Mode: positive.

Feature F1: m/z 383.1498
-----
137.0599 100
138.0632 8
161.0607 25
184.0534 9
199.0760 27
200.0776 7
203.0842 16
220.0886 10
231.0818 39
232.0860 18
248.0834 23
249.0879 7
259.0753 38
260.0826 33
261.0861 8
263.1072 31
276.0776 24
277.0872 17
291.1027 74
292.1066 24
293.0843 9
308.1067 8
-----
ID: Main product ions: 291.1027 C19H15O3+, 137.0599 C8H9O2+. Ion formula C22H23O6+; adduct and structure open. Estimated probability 1.00. tR 362 s.

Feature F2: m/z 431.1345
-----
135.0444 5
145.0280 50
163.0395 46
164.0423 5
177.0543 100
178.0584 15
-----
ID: C22H23O9+; most likely C22H22O9 as [M+H]+. No structure assigned. Estimated probability 0.96. tR 291 s.
Structure candidates for C22H22O9 [M+H]+, most likely first: COc1cc(C=CC(=O)OCC(CO)OC(=O)C=Cc2ccc(O)c(O)c2)ccc1O (25%); COc1cc(C=CC(=O)OCC(O)COC(=O)C=Cc2ccc(O)c(O)c2)ccc1O (in silico) (9%); other (66%)

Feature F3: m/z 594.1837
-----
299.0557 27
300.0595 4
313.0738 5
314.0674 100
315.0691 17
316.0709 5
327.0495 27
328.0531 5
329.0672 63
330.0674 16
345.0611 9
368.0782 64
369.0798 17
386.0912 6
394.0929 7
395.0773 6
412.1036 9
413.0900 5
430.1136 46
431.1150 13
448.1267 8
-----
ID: Main product ions: 430.1136 C21H20NO9+, 368.0782 C19H14NO7+, 330.0674 C9H16NO12+, 327.0495 C17H11O7+, 314.0674 C16H12NO6+, 299.0557 C16H11O6+. C27H32NO14+; most likely C27H31NO14 as [M+H]+. No structure assigned. Estimated probability 0.95. tR 209 s.

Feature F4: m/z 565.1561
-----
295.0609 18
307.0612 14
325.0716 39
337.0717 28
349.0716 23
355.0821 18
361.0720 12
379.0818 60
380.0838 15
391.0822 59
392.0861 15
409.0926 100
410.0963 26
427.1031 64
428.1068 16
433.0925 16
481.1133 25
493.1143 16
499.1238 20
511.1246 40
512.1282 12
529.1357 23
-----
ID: Assigned ions: 529.1357 C26H25O12+, 511.1246 C26H23O11+, 481.1133 C25H21O10+, 427.1031 C22H19O9+, 337.0717 C19H13O6+, 325.0716 C18H13O6+. Putatively Isoschaftoside (C26H28O14, [M+H]+): O=c1cc(-c2ccc(O)cc2)oc2c(C3OC(CO)C(O)C(O)C3O)c(O)c(C3OCC(O)C(O)C3O)c(O)c12 Alternative with the same formula: Schaftoside (O=c1cc(-c2ccc(O)cc2)oc2c(C3OCC(O)C(O)C3O)c(O)c(C3OC(CO)C(O)C(O)C3O)c(O)c12). Belongs to Phenylpropanoids and polyketides / Flavonoids. tR 211 s.

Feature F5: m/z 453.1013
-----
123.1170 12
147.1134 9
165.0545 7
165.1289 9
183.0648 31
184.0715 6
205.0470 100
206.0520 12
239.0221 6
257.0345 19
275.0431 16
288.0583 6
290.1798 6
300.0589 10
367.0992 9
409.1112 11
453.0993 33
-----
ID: C18H22NaO12+; most likely C18H22O12 as [M+Na]+. No structure assigned. Class: Organooxygen compounds. Estimated probability 0.90. tR 250 s.

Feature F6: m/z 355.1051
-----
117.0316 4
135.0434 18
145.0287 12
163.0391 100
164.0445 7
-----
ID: Assigned ions: 163.0391 C9H7O3+, 145.0287 C9H5O2+, 135.0434 C8H7O2+. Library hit: Chlorogenic Acid; C16H18O9; [M+H]+; O=C(C=Cc1ccc(O)c(O)c1)OC1CC(O)(C(=O)O)CC(O)C1O. Could also be Cryptochlorogenic acid (O=C(C=Cc1ccc(O)c(O)c1)OC1C(O)CC(O)(C(=O)O)CC1O). Compound class: Organic oxygen compounds > Organooxygen compounds. tR 182 s.

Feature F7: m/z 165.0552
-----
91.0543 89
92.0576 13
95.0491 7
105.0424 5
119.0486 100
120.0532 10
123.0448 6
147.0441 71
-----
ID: Ion formula C9H9O3+; adduct and structure open. Class: Cinnamic acids and derivatives. Estimated probability 1.00. tR 193 s.

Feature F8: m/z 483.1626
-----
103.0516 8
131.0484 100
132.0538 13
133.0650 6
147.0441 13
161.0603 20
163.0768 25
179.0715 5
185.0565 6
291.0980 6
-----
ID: Peaks explained: 291.0980 C17H16NaO3+, 185.0565 C10H10NaO2+, 161.0603 C10H9O2+, 147.0441 C9H7O2+, 133.0650 C9H9O+, 131.0484 C9H7O+. C24H28NaO9+; most likely C24H28O9 as [M+Na]+. No structure assigned. Class: Phenols. Estimated probability 0.98. tR 324 s.
Structure candidates for C24H28O9 [M+Na]+, most likely first: COc1cc(C(O)C(COC(C)=O)Oc2ccc(C=CCOC(C)=O)cc2OC)ccc1O (50%); COc1cc(C(O)C(COC(C)=O)Oc2ccc(C=CCOC(C)=O)cc2)cc(OC)c1O (4%); other (46%)

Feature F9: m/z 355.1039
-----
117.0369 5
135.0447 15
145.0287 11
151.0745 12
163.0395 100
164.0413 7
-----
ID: Characteristic ions: 163.0395 caffeoyl acylium. Putatively Chlorogenic Acid (C16H18O9, [M+H]+): O=C(C=Cc1ccc(O)c(O)c1)OC1CC(O)(C(=O)O)CC(O)C1O The isomer Cryptochlorogenic acid (O=C(C=Cc1ccc(O)c(O)c1)OC1C(O)CC(O)(C(=O)O)CC1O) fits about as well. (Organooxygen compounds). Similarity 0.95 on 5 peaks. tR 141 s.

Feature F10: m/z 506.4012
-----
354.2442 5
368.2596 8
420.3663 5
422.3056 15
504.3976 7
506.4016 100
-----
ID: Not annotated. tR 470 s.

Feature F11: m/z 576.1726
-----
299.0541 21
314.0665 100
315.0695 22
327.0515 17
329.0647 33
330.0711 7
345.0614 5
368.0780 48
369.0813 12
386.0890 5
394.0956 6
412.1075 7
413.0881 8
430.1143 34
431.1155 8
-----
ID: Ion formula C27H30NO13+; adduct and structure open. This ion alone may not settle the call. Estimated probability 0.94. tR 210 s.

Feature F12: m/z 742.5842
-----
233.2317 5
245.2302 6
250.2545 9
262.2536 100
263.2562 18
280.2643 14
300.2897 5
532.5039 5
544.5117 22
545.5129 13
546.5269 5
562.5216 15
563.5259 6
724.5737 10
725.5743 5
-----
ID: C42H80NO9+; most likely C42H79NO9 as [M+H]+. No structure assigned. Class: Sphingolipids. Estimated probability 0.99. tR 630 s.

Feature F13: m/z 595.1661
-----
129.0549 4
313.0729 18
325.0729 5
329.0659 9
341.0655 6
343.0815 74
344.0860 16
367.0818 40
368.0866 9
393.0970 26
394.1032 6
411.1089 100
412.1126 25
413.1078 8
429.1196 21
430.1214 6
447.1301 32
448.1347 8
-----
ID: Peaks explained: 447.1301 C22H23O10+, 411.1089 C22H19O8+, 367.0818 C20H15O7+, 343.0815 C18H15O7+. Ion formula C27H31O15+; adduct and structure open. Class: Flavonoids. Estimated probability 0.99. tR 258 s.

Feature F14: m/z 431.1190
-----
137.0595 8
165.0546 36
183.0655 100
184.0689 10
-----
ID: C18H23O12+; most likely C18H22O12 as [M+H]+. No structure assigned. Class: Organooxygen compounds. Estimated probability 0.93. tR 242 s.

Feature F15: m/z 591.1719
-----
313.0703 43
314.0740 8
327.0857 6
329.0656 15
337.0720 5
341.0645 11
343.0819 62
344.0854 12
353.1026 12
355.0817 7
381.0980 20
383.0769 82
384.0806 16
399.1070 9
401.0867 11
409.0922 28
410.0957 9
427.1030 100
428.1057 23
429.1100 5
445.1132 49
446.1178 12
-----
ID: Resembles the [M+H]+ spectrum of Cassiaoccidentalin A (CC1OC(c2c(O)cc3oc(-c4ccc(O)cc4)cc(=O)c3c2O)C(OC2OC(C)C(O)C(O)C2O)C(=O)C1O, m/z 561.1603); the precursor differs by +CH2O. (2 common, 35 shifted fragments) Ion C28H31O14+, neutral C28H30O14. tR 264 s.

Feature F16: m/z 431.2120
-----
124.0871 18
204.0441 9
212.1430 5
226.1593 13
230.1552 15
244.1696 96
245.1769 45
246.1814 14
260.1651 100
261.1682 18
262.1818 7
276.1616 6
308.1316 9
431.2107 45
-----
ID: C22H31N4O3S+; most likely C22H30N4O3S as [M+H]+. No structure assigned. Estimated probability 0.93. tR 316 s.

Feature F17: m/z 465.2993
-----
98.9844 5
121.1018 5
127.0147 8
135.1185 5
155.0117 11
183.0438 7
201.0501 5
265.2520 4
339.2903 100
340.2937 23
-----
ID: C23H46O7P+; most likely C23H45O7P as [M+H]+. No structure assigned. Class: Glycerophospholipids. Estimated probability 0.98. tR 480 s.
Structure candidates for C23H45O7P [M+H]+, most likely first: CCCCCCCCC=CCCCCCCCC(=O)OCC(O)COP(=O)(O)OCC (48%); CCCCCCCCC=CCCCCCCCC(=O)OCC(O)COP(=O)(OC)OC (19%); other (33%)

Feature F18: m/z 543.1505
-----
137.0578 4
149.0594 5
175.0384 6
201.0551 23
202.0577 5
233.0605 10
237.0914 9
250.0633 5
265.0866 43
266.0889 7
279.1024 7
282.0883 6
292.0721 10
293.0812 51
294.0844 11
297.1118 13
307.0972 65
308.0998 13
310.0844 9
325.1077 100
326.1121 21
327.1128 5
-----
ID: Ion formula C27H27O12+; adduct and structure open. Estimated probability 0.95. tR 267 s.

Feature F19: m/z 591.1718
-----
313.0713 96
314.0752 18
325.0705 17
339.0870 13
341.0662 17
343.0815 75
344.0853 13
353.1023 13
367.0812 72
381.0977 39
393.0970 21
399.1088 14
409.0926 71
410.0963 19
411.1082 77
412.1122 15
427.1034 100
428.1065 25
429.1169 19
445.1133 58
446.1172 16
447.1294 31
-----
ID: Assigned ions: 427.1034 C22H19O9+, 313.0713 C17H13O6+. C28H31O14+; most likely C28H30O14 as [M+H]+. No structure assigned. Class: Flavonoids. Estimated probability 0.96. tR 270 s.
Structure candidates for C28H30O14 [M+H]+, most likely first: COc1cc(-c2cc(=O)c3c(O)c(C4OC(C)C(O)C(=O)C4OC4OC(C)C(O)C(O)C4O)c(O)cc3o2)ccc1O (in silico) (13%); other (87%)

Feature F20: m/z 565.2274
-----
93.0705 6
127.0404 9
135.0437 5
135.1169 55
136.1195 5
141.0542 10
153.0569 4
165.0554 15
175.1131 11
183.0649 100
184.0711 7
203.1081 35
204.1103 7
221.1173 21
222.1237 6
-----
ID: Ion formula C28H37O12+; adduct and structure open. Estimated probability 0.92. tR 365 s.

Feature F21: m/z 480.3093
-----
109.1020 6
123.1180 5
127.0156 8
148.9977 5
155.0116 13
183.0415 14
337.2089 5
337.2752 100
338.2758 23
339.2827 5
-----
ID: Ion formula C23H47NO7P+; adduct and structure open. This ion alone may not settle the call. Estimated probability 0.92. tR 451 s.

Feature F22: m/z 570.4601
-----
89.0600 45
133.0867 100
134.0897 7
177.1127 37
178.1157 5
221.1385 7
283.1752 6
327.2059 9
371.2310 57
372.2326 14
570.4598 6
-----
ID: Assigned ions: 221.1385 C10H21O5+, 177.1127 C8H17O4+, 133.0867 C6H13O3+, 89.0600 C4H9O2+. C29H64NO9+; most likely C29H60O9 as [M+NH4]+. No structure assigned. Class: Organooxygen compounds. Estimated probability 0.95. tR 487 s.
Structure candidates for C29H60O9 [M+NH4]+, most likely first: CCCCCCCCCCCC(C)OCCOCCOCCOCCOCCOCCOCCOCCO (26%); CCCCCCCCCCCCCOCCOCCOCCOCCOCCOCCOCCOCCO (14%); CCCCCCCCCCC(CC)OCCOCCOCCOCCOCCOCCOCCOCCO (in silico) (4%); CCCCCCC(CCCCCC)OCCOCCOCCOCCOCCOCCOCCOCCO (in silico) (3%); other (53%)

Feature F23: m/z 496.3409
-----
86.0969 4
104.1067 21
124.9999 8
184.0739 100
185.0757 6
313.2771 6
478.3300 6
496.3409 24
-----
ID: Peaks explained: 184.0739 C5H15NO4P+, 104.1067 C5H14NO+. Level 3: LPC 16:0 | C24H50NO7P | [M+H]+. The spectrum gives chain length, not branching or attachment site. tR 420 s.

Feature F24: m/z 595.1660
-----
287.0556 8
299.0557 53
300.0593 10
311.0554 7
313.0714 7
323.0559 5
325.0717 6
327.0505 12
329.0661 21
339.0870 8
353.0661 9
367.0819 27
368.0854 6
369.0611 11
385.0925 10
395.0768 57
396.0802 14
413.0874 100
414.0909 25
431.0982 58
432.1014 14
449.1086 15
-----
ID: Ion formula C27H31O15+; adduct and structure open. Estimated probability 1.00. tR 245 s.

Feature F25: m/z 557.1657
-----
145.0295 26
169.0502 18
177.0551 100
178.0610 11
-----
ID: Main product ions: 177.0551 C10H9O3+, 169.0502 C8H9O4+. Ion formula C28H29O12+; adduct and structure open. Class: Cinnamic acids and derivatives. Estimated probability 0.91. tR 331 s.

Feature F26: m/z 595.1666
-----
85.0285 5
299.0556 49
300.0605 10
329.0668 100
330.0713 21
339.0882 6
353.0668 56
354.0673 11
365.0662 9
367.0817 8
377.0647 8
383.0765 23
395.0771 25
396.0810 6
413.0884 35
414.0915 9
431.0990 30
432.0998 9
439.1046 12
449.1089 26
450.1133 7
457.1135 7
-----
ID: Ion formula C27H31O15+; adduct and structure open. Class: Flavonoids. Estimated probability 1.00. tR 214 s.

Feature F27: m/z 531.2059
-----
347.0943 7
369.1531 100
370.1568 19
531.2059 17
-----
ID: C22H36NaO13+; most likely C22H36O13 as [M+Na]+. No structure assigned. Estimated probability 0.99. tR 205 s.

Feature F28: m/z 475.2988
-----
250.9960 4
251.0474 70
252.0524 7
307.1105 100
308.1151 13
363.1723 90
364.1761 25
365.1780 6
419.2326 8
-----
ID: Fragments: 363.1723 C20H28O4P+, 307.1105 C16H20O4P+, 251.0474 C12H12O4P+. C28H44O4P+; most likely C28H43O4P as [M+H]+. No structure assigned. Class: Organic phosphoric acids and derivatives. Estimated probability 0.90. tR 498 s.
Structure candidates for C28H43O4P [M+H]+, most likely first: bis(2,4-ditert-butylphenyl) hydrogen phosphate, CC(C)(C)c1ccc(OP(=O)(O)Oc2ccc(C(C)(C)C)cc2C(C)(C)C)c(C(C)(C)C)c1 (30%); bis(2,6-ditert-butylphenyl) hydrogen phosphate, CC(C)(C)c1cccc(C(C)(C)C)c1OP(=O)(O)Oc1c(C(C)(C)C)cccc1C(C)(C)C (7%); CC(C)(C)CC(C)(C)c1ccc(OP(=O)(O)Oc2ccc(C(C)(C)CC(C)(C)C)cc2)cc1 (4%); bis(3,5-ditert-butylphenyl) hydrogen phosphate, CC(C)(C)c1cc(OP(=O)(O)Oc2cc(C(C)(C)C)cc(C(C)(C)C)c2)cc(C(C)(C)C)c1 (3%); other (56%)

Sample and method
Source given for the study: food metagenome
MS platform: maXis
Method: dilution 1x
Material: lemon grass
Dataset: GFOP - subsets - Qemistree
MassIVE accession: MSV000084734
